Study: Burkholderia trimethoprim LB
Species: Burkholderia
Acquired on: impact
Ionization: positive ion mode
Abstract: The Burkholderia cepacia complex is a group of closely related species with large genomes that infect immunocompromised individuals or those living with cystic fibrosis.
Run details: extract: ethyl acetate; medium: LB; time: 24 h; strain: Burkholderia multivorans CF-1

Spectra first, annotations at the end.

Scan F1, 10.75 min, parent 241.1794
79.054 (0.063) "C6H7+",
81.070 (0.040) "C6H9+",
97.065 (0.309) "C6H9O+",
99.044 (0.032),
113.060 (0.161) "C6H9O2+",
125.060 (1.000) "C7H9O2+",
126.063 (0.070),
223.169 (0.165) "C14H23O2+ (loss of H2O)"
Scan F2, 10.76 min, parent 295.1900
83.013 (0.268) "C4H3O2+",
83.086 (0.141) "C6H11+",
125.023 (0.620) "C6H5O3+",
127.039 (0.140) "C6H7O3+",
155.033 (0.122) "C7H7O4+",
167.143 (1.000) "C11H19O+",
277.181 (0.227) "C17H25O3+ (loss of H2O)",
279.195 (0.266),
293.175 (0.345),
295.190 (0.876) "C17H27O4+ precursor"
Scan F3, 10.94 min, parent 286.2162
144.080 (0.036) "C10H10N+",
145.087 (0.011),
173.083 (0.287) "C11H11NO+•",
174.087 (0.057),
184.075 (0.011),
186.091 (0.082) "C12H12NO+",
187.097 (0.030),
200.106 (0.016) "C13H14NO+ (loss of C6H14)",
284.200 (0.151),
286.217 (1.000) "C19H28NO+ precursor"
Scan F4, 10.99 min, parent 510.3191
75.045 (0.048) "C3H7O2+",
81.070 (0.085) "C6H9+",
95.086 (0.126) "C7H11+",
98.984 (0.042) "H4O4P+",
109.101 (0.072) "C8H13+",
173.022 (0.039),
216.063 (0.035),
369.299 (1.000) "C22H41O4+",
370.303 (0.210),
510.318 (0.233) "C24H49NO8P+ precursor"
Scan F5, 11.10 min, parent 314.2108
130.065 (0.041) "C9H8N+",
144.081 (0.065) "C10H10N+",
172.075 (0.134) "C11H10NO+",
173.083 (0.148) "C11H11NO+•",
174.090 (0.050),
184.075 (0.063) "C12H10NO+",
186.091 (0.047) "C12H12NO+",
198.091 (0.112) "C13H12NO+",
212.107 (0.056) "C14H14NO+",
314.211 (1.000) "C20H28NO2+ precursor"
Scan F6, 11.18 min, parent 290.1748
92.049 (0.051) "C6H6N+",
120.044 (1.000) "C7H6NO+",
121.048 (0.079),
135.117 (0.069) "C10H15+",
138.055 (0.264) "C7H8NO2+",
288.222 (0.401)
Scan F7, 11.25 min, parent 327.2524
67.055 (0.034) "C5H7+",
75.044 (0.051) "C3H7O2+",
81.070 (0.133) "C6H9+",
83.085 (0.045) "C6H11+",
95.086 (0.257) "C7H11+",
103.039 (0.080) "C4H7O3+",
109.101 (0.121) "C8H13+",
123.117 (0.055) "C9H15+",
286.181 (0.046),
327.253 (1.000) "C19H35O4+ precursor"
Scan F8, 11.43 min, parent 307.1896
141.054 (0.065) "C7H9O3+",
167.033 (1.000) "C8H7O4+",
168.037 (0.078),
181.086 (0.043) "C10H13O3+",
185.044 (0.250),
251.164 (0.096) "C15H23O3+ (loss of C3H4O)",
261.185 (0.043) "C17H25O2+ (loss of CH2O2)",
279.195 (0.101) "C17H27O3+ (loss of CO)",
289.179 (0.079) "C18H25O3+ (loss of H2O)",
307.190 (0.864) "C18H27O4+ precursor"
Scan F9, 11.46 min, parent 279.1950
139.039 (0.240) "C7H7O3+",
167.143 (0.055) "C11H19O+",
181.085 (0.253) "C10H13O3+ (loss of C7H14)",
232.170 (0.079),
261.185 (0.056) "C17H25O2+ (loss of H2O)",
279.195 (1.000) "C17H27O3+ precursor"
Scan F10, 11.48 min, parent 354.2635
79.054 (0.031),
97.065 (0.158) "C6H9O+",
99.044 (0.035),
113.059 (0.151) "C6H9O2+",
125.060 (1.000) "C7H9O2+",
126.063 (0.069),
223.169 (0.820) "C14H23O2+",
224.172 (0.111)
Scan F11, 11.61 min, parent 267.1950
83.085 (0.099) "C6H11+",
85.028 (0.076) "C4H5O2+",
97.101 (0.048) "C7H13+",
167.143 (1.000) "C11H19O+",
168.146 (0.117),
267.195 (0.127) "C16H27O3+ precursor"
Scan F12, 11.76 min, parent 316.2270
130.065 (0.033) "C9H8N+",
144.082 (0.041) "C10H10N+",
172.075 (0.034) "C11H10NO+",
173.083 (0.497) "C11H11NO+•",
174.088 (0.052),
176.070 (0.079) "C10H10NO2+",
186.092 (0.061) "C12H12NO+",
200.106 (0.087) "C13H14NO+",
316.227 (1.000) "C20H30NO2+ precursor"
Scan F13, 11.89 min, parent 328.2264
144.081 (0.053) "C10H10N+",
172.075 (0.110) "C11H10NO+",
173.083 (0.134) "C11H11NO+•",
174.090 (0.045),
176.070 (0.034) "C10H10NO2+",
184.076 (0.050) "C12H10NO+",
186.091 (0.042) "C12H12NO+",
198.091 (0.097) "C13H12NO+",
212.107 (0.046) "C14H14NO+",
328.227 (1.000) "C21H30NO2+ precursor"
Scan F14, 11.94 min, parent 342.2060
160.075 (0.052) "C10H10NO+",
172.076 (0.071) "C11H10NO+",
173.083 (0.119) "C11H11NO+•",
174.090 (0.058),
176.071 (0.057) "C10H10NO2+",
198.091 (0.084) "C13H12NO+",
286.181 (0.121) "C18H24NO2+ (loss of C3H4O)",
300.195 (1.000) "C19H26NO2+ (loss of C2H2O)",
301.199 (0.203),
342.206 (0.415) "C21H28NO3+ precursor"
Scan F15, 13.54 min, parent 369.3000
67.054 (0.034) "C5H7+",
75.044 (0.052) "C3H7O2+",
81.070 (0.124) "C6H9+",
83.085 (0.041) "C6H11+",
95.086 (0.180) "C7H11+",
97.101 (0.033) "C7H13+",
103.040 (0.034) "C4H7O3+",
109.101 (0.080) "C8H13+",
123.117 (0.036) "C9H15+",
369.299 (1.000) "C22H41O4+ precursor"
Scan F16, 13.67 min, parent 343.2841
81.070 (0.301) "C6H9+",
83.086 (0.276) "C6H11+",
95.086 (0.371) "C7H11+",
97.101 (0.193) "C7H13+",
109.101 (0.202) "C8H13+",
121.101 (0.327) "C9H13+",
135.117 (0.298) "C10H15+",
233.226 (0.525) "C17H29+",
251.236 (1.000) "C17H31O+ (loss of C3H8O3)",
325.273 (0.534) "C20H37O3+ (loss of H2O)"
Scan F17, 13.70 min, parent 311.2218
83.086 (0.103) "C6H11+",
97.102 (0.040) "C7H13+",
167.143 (1.000) "C11H19O+",
168.146 (0.098),
173.083 (0.067),
237.186 (0.167) "C15H25O2+ (loss of C3H6O2)",
279.195 (0.117) "C17H27O3+ (loss of CH4O)",
293.210 (0.183) "C18H29O3+ (loss of H2O)",
294.215 (0.038),
311.222 (0.072) "C18H31O4+ precursor"
Scan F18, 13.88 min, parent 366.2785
173.084 (0.262) "C11H11NO+•",
174.089 (0.035),
186.091 (0.249) "C12H12NO+",
187.097 (0.070),
200.106 (0.047) "C13H14NO+",
228.138 (0.027) "C15H18NO+",
242.153 (0.025) "C16H20NO+",
366.278 (1.000) "C25H36NO+ precursor"
Scan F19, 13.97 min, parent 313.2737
71.086 (0.038) "C5H11+",
81.070 (0.063) "C6H9+",
83.086 (0.045) "C6H11+",
85.101 (0.046) "C6H13+",
95.085 (0.092) "C7H11+",
109.101 (0.030) "C8H13+",
173.083 (0.074),
313.273 (1.000) "C19H37O3+ precursor"
Scan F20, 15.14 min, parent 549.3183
119.086 (0.021) "C9H11+",
167.143 (0.020) "C11H19O+",
505.329 (0.269) "C31H46NaO4+ (loss of CO2)",
506.332 (0.075),
549.318 (1.000) "C32H46NaO6+ precursor"
Scan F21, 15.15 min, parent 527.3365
69.070 (0.065) "C5H9+",
83.086 (0.312) "C6H11+",
97.101 (0.198) "C7H13+",
167.143 (1.000) "C11H19O+",
168.146 (0.102),
465.334 (0.062) "C31H45O3+ (loss of CH2O3)",
483.346 (0.186) "C31H47O4+ (loss of CO2)",
509.326 (0.273) "C32H45O5+ (loss of H2O)",
510.329 (0.073),
527.336 (0.522) "C32H47O6+ precursor"
Scan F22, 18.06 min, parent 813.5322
267.196 (0.040) "C16H27O3+",
295.223 (0.045),
315.106 (0.364),
316.108 (0.057),
333.117 (0.044),
521.417 (0.186) "C30H58NaO5+",
522.420 (0.048),
813.531 (1.000) "C42H78NaO13+ precursor"
Scan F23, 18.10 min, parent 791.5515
85.028 (0.191) "C4H5O2+",
111.044 (0.140) "C6H7O2+",
129.055 (0.248) "C6H9O3+",
147.065 (0.198) "C6H11O4+",
209.190 (0.176) "C14H25O+",
227.200 (0.183) "C14H27O2+",
239.091 (0.207) "C12H15O5+",
255.231 (0.126) "C16H31O2+",
293.123 (1.000) "C12H21O8+",
499.435 (0.213) "C30H59O5+"
Scan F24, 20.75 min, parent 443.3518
69.070 (0.052) "C5H9+",
83.085 (0.174) "C6H11+",
97.101 (0.103) "C7H13+",
167.142 (0.324) "C11H19O+",
443.350 (1.000) "C29H47O3+ precursor"

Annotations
F1 (241.1794): Ion formula C14H25O3+; adduct and structure open.
F2 (295.1900): Ion formula C17H27O4+; adduct and structure open.
F3 (286.2162): Ion formula C19H28NO+; adduct and structure open. Likely class: Quinolines and derivatives. Confidence 1.00.
F4 (510.3191): Ion formula C24H49NO8P+; adduct and structure open. Likely class: Glycerophospholipids. Confidence 0.99.
F5 (314.2108): Ion C20H28NO2+; neutral C20H27NO2, RDBE 8; structure open.
F6 (290.1748): Ion formula C17H24NO3+; adduct and structure open.
F7 (327.2524): Ion formula C19H35O4+; adduct and structure open. Confidence 1.00.
F8 (307.1896): Ion formula C18H27O4+; adduct and structure open. Confidence 1.00.
F9 (279.1950): Ion formula C17H27O3+; adduct and structure open.
F10 (354.2635): Ion formula C20H36NO4+; adduct and structure open. Confidence 0.91.
F11 (267.1950): Ion formula C16H27O3+; adduct and structure open. Confidence 0.97.
F12 (316.2270): C20H30NO2+; most likely C20H29NO2 as [M+H]+. No structure assigned. Likely class: Quinolines and derivatives. Confidence 0.99.
Ranked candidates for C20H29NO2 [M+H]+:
  2-decyl-1-hydroxy-3-methylquinolin-4-one, CCCCCCCCCCc1c(C)c(=O)c2ccccc2n1O, p=0.13
  3-decyl-1-hydroxy-2-methylquinolin-4-one, CCCCCCCCCCc1c(C)n(O)c2ccccc2c1=O, p=0.07
  1-methoxy-3-methyl-2-nonylquinolin-4-one, CCCCCCCCCc1c(C)c(=O)c2ccccc2n1OC, p=0.06
  not listed, p=0.74
F13 (328.2264): Level 4: C21H29NO2 | [M+H]+.
F14 (342.2060): Ion formula C21H28NO3+; adduct and structure open. Likely class: Quinolines and derivatives.
F15 (369.3000): Ion formula C22H41O4+; adduct and structure open. Confidence 0.98.
F16 (343.2841): [M+H]+ of MG 17:1, C20H38O4. Confidence 0.98.
F17 (311.2218): Ion formula C18H31O4+; adduct and structure open.
F18 (366.2785): C25H36NO+; most likely C25H35NO as [M+H]+. No structure assigned. Likely class: Quinolines and derivatives. Confidence 0.99.
Ranked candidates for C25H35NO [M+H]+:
  1-methyl-2-[(6Z,9Z)-pentadeca-6,9-dienyl]quinolin-4-one, CCCCCC=CCC=CCCCCCc1cc(=O)c2ccccc2n1C, p=0.49
  not listed, p=0.51
F19 (313.2737): Ion formula C19H37O3+; adduct and structure open. Likely class: Glycerolipids.
F20 (549.3183): C32H46NaO6+; most likely C32H46O6 as [M+Na]+. No structure assigned. Confidence 0.90.
F21 (527.3365): Ion formula C32H47O6+; adduct and structure open.
F22 (813.5322): C42H78NaO13+; most likely C42H78O13 as [M+Na]+. No structure assigned. Confidence 0.94.
Ranked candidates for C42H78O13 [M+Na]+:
  CCCCCCCCCCCCCC(CC(=O)O)OC(=O)CC(CCCCCCCCCCC)OC1OC(C)C(O)C(O)C1OC1OC(C)C(O)C(O)C1O (in silico), p=0.08
  CCCCCCCCCCCCCC(CC(=O)OC(CCCCCCCCCCC)CC(=O)O)OC1OC(C)C(O)C(O)C1OC1OC(C)C(O)C(O)C1O (in silico), p=0.05
  not listed, p=0.87
F23 (791.5515): C42H79O13+; most likely C42H78O13 as [M+H]+. No structure assigned. Confidence 0.97.
Ranked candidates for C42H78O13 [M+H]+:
  CCCCCCCCCCCCCC(CC(=O)O)OC(=O)CC(CCCCCCCCCCC)OC1OC(C)C(O)C(O)C1OC1OC(C)C(O)C(O)C1O (in silico), p=0.09
  CCCCCCCCCCCCCC(CC(=O)OC(CCCCCCCCCCC)CC(=O)O)OC1OC(C)C(O)C(O)C1OC1OC(C)C(O)C(O)C1O (in silico), p=0.03
  not listed, p=0.88
F24 (443.3518): Ion formula C29H47O3+; adduct and structure open. Confidence 0.98.
Ranked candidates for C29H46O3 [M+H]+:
  CCCCC1CCC(C(=O)Oc2ccc(OCCCC3CCC(CCC)CC3)cc2)CC1, p=0.07
  CCCCC1CCC(C(=O)Oc2ccc(OCCCC3CCCCC3CCC)cc2)CC1, p=0.05
  CCCC1CCC(C2CCC(C(=O)Oc3ccc(CCCCCCOC)cc3)CC2)CC1, p=0.03
  not listed, p=0.85
